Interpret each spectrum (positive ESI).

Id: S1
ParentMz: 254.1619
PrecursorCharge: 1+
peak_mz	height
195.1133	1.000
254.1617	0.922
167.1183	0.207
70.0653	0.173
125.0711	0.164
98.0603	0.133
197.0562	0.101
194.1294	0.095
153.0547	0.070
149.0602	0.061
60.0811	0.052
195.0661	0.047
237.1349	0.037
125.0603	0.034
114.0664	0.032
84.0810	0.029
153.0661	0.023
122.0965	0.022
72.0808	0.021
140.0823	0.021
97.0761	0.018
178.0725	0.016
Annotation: Likely formula C11H19N5O2 ([M+H]+, ion C11H20N5O2+). Elutes at 1.3 min.
Annotated peaks: 60.0811 C3H10N+ loss of C8H10N4O2; 70.0653 C4H8N+ loss of C7H12N4O2; 98.0603 C5H8NO+ loss of C6H12N4O; 125.0711 C6H9N2O+ loss of C5H11N3O; 167.1183 C9H15N2O+ loss of C2H5N3O; 194.1294 C10H16N3O+ loss of CH4N2O; 195.1133 C10H15N2O2+ loss of CH5N3; 254.1617 C11H20N5O2+ precursor
Structure candidates for C11H19N5O2 [M+H]+, most likely first: Verpacamide A, NC(N)=NCCCC1NC(=O)C2CCCN2C1=O, p=0.46; not listed, p=0.54

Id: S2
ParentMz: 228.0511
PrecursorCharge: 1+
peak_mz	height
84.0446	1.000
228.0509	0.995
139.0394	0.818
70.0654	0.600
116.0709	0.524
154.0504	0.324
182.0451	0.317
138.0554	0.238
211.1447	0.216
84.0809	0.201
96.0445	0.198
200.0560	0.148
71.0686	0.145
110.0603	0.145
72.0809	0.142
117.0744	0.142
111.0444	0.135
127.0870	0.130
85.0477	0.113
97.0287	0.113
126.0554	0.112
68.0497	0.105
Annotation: Ion formula probably C9H10NO6+. Elutes at 1.3 min.
Annotated peaks: 68.0497 C4H6N+ loss of C5H4O6; 84.0446 C4H6NO+ loss of C5H4O5; 96.0445 C5H6NO+ loss of C4H4O5; 97.0287 C5H5O2+ loss of C4H5NO4; 110.0603 C6H8NO+ loss of C3H2O5; 111.0444 C6H7O2+ loss of C3H3NO4; 126.0554 C6H8NO2+ loss of C3H2O4; 138.0554 C7H8NO2+ loss of C2H2O4; 139.0394 C7H7O3+ loss of C2H3NO3; 154.0504 C7H8NO3+ loss of C2H2O3; 182.0451 C8H8NO4+ loss of CH2O2; 200.0560 C8H10NO5+ loss of CO; 228.0509 C9H10NO6+ precursor

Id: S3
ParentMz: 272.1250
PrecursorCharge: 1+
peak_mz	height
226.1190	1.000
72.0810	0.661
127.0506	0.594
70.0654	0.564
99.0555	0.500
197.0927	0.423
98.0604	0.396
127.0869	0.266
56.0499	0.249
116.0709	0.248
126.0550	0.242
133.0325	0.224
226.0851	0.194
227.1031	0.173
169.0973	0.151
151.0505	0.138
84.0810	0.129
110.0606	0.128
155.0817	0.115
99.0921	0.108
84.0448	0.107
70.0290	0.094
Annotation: Likely formula C11H17N3O5 ([M+H]+, ion C11H18N3O5+). Elutes at 1.3 min.
Annotated peaks: 56.0499 C3H6N+; 70.0290 C3H4NO+; 70.0654 C4H8N+; 72.0810 C4H10N+; 84.0448 C4H6NO+ loss of C7H12N2O4; 84.0810 C5H10N+ loss of C6H8N2O5; 98.0604 C5H8NO+ loss of C6H10N2O4; 99.0555 C4H7N2O+ loss of C7H11NO4; 99.0921 C5H11N2+ loss of C6H7NO5; 110.0606 C6H8NO+ loss of C5H10N2O4; 116.0709 C5H10NO2+ loss of C6H8N2O3; 126.0550 C6H8NO2+ loss of C5H10N2O3; 127.0506 C5H7N2O2+ loss of C6H11NO3; 127.0869 C6H11N2O+ loss of C5H7NO4; 151.0505 C7H7N2O2+ loss of C4H11NO3; 155.0817 C7H11N2O2+ loss of C4H7NO3; 169.0973 C8H13N2O2+ loss of C3H5NO3; 197.0927 C9H13N2O3+ loss of C2H5NO2; 226.1190 C10H16N3O3+ loss of CH2O2; 227.1031 C10H15N2O4+ loss of CH3NO

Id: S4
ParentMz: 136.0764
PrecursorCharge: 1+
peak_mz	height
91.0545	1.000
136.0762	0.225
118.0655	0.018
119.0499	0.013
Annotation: Ion formula C8H10NO+; adduct and structure open. Elutes at 1.3 min.
Annotated peaks: 91.0545 C7H7+ loss of CH3NO; 136.0762 C8H10NO+ precursor

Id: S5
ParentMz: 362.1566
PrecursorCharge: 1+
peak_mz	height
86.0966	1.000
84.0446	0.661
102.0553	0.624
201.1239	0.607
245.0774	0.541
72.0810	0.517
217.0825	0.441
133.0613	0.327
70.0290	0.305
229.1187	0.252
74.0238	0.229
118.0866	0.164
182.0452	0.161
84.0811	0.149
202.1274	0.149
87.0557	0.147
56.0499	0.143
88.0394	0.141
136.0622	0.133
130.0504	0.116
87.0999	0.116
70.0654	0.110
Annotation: Likely formula C14H23N3O8 ([M+H]+, ion C14H24N3O8+). Elutes at 1.3 min.
Annotated peaks: 56.0499 C3H6N+; 70.0290 C3H4NO+; 70.0654 C4H8N+; 72.0810 C4H10N+; 74.0238 C2H4NO2+; 84.0446 C4H6NO+; 84.0811 C5H10N+; 86.0966 C5H12N+; 87.0557 C3H7N2O+; 88.0394 C3H6NO2+; 102.0553 C4H8NO2+; 118.0866 C5H12NO2+; 130.0504 C5H8NO3+; 133.0613 C4H9N2O3+; 182.0452 C8H8NO4+ loss of C6H16N2O4; 201.1239 C9H17N2O3+ loss of C5H7NO5; 217.0825 C8H13N2O5+ loss of C6H11NO3; 229.1187 C10H17N2O4+ loss of C4H7NO4; 245.0774 C9H13N2O6+ loss of C5H11NO2
Structure candidates for C14H23N3O8 [M+H]+, most likely first: Asp-Glu-Val, CC(C)C(NC(=O)C(CCC(=O)O)NC(=O)C(N)CC(=O)O)C(=O)O, p=0.45; not listed, p=0.55

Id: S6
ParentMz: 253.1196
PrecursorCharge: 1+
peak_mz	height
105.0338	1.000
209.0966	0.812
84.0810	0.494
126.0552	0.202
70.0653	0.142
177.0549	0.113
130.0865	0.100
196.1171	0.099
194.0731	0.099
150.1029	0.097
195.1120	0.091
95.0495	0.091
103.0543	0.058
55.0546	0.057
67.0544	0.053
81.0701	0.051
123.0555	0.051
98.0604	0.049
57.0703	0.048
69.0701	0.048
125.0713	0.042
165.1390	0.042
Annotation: Ion formula C12H17N2O4+; adduct and structure open. Elutes at 1.4 min.
Annotated peaks: 55.0546 C4H7+ loss of C8H10N2O4; 57.0703 C4H9+ loss of C8H8N2O4; 67.0544 C5H7+ loss of C7H10N2O4; 69.0701 C5H9+ loss of C7H8N2O4; 70.0653 C4H8N+ loss of C8H9NO4; 81.0701 C6H9+ loss of C6H8N2O4; 84.0810 C5H10N+ loss of C7H7NO4; 95.0495 C6H7O+ loss of C6H10N2O3; 98.0604 C5H8NO+ loss of C7H9NO3; 103.0543 C8H7+ loss of C4H10N2O4; 105.0338 C7H5O+ loss of C5H12N2O3; 123.0555 C6H7N2O+ loss of C6H10O3; 125.0713 C6H9N2O+ loss of C6H8O3; 126.0552 C6H8NO2+ loss of C6H9NO2; 130.0865 C6H12NO2+ loss of C6H5NO2; 165.1390 C10H17N2+ loss of C2O4; 177.0549 C10H9O3+ loss of C2H8N2O

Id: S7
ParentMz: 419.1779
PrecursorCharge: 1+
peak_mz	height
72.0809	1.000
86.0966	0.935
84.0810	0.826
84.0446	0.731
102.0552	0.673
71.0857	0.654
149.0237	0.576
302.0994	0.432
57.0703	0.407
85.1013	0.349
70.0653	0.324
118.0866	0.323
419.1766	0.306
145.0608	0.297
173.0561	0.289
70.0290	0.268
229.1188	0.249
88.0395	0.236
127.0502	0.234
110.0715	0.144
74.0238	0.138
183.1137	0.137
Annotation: Likely formula C16H26N4O9 ([M+H]+, ion C16H27N4O9+). Class: Polypeptides. Elutes at 1.4 min.
Annotated peaks: 57.0703 C4H9+; 70.0290 C3H4NO+; 70.0653 C4H8N+; 71.0857 C5H11+; 72.0809 C4H10N+; 74.0238 C2H4NO2+; 84.0446 C4H6NO+; 84.0810 C5H10N+; 85.1013 C6H13+; 86.0966 C5H12N+; 88.0395 C3H6NO2+; 102.0552 C4H8NO2+; 110.0715 C5H8N3+; 118.0866 C5H12NO2+; 127.0502 C5H7N2O2+; 145.0608 C5H9N2O3+; 149.0237 C8H5O3+; 173.0561 C6H9N2O4+; 183.1137 C9H15N2O2+; 229.1188 C10H17N2O4+ loss of C6H10N2O5; 302.0994 C11H16N3O7+ loss of C5H11NO2; 419.1766 C16H27N4O9+ precursor

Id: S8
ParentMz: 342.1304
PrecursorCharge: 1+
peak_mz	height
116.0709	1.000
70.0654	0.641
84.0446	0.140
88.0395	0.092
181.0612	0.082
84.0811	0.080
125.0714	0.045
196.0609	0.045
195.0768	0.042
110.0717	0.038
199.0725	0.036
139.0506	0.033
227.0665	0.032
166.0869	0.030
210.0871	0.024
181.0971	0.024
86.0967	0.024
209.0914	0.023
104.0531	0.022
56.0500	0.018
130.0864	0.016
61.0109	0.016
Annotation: Likely formula C14H19N3O7 ([M+H]+, ion C14H20N3O7+). Elutes at 1.4 min.
Annotated peaks: 70.0654 C4H8N+; 84.0446 C4H6NO+; 84.0811 C5H10N+; 88.0395 C3H6NO2+; 116.0709 C5H10NO2+; 125.0714 C6H9N2O+; 181.0612 C8H9N2O3+ loss of C6H11NO4; 195.0768 C9H11N2O3+ loss of C5H9NO4; 196.0609 C9H10NO4+ loss of C5H10N2O3
Structure candidates, most likely first: O=C(O)CC(NC(=O)C1CCC(=O)N1)C(=O)N1CCCC1C(=O)O as [M+H]+ (in silico), p=0.21; Glu-Asp-Pro, NC(CCC(=O)O)C(=O)NC(CC(=O)O)C(=O)N1CCCC1C(=O)O as [M+H-H2O]+, p=0.03; not listed, p=0.76

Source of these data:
Source: Mus musculus
Acquired on: Q Exactive
Study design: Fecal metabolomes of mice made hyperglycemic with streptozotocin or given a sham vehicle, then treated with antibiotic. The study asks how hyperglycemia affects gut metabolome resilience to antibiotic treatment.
Material: feces
Strain: C57BL/6J
Method: Q Exactive
Title: Hyperglycemic Gut Antibiotic Resilience
